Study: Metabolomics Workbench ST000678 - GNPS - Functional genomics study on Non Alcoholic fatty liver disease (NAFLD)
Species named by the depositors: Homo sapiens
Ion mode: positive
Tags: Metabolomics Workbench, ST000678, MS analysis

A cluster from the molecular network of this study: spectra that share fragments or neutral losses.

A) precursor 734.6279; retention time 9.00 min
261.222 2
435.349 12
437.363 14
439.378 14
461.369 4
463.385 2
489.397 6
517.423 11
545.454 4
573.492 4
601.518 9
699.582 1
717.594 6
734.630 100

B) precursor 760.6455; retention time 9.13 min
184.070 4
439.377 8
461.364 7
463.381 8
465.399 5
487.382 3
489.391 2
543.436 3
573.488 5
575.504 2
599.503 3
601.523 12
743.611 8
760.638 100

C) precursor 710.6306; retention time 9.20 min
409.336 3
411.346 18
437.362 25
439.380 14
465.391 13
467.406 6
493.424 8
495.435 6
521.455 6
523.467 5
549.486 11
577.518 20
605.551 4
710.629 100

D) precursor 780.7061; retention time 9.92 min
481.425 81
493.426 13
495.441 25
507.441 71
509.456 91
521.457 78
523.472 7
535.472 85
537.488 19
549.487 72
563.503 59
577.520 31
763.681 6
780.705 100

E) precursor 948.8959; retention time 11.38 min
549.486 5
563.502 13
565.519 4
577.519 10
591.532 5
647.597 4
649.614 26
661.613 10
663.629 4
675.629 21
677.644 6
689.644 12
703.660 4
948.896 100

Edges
D vs C: delta m/z 70.076, +C5H10
E vs D: delta m/z 168.190, +C12H24
A vs C: delta m/z 23.997, +C2
B vs A: delta m/z 26.018, +C2H2

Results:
D: [M+NH4]+ of TG 45:1, C48H90O6 (rule-based lipid annotation).
C: Lipid: TG 40:1 (C43H80O6, [M+NH4]+).
E: triacylglycerol; TG 57:1; C60H114O6; [M+NH4]+. Sum composition; the individual chains are not resolved.
A: The ion is C45H84NO6+. Likely class: Glycerolipids. Confidence 1.00.
B: Level 3: TG 44:4 | C47H82O6 | [M+NH4]+.
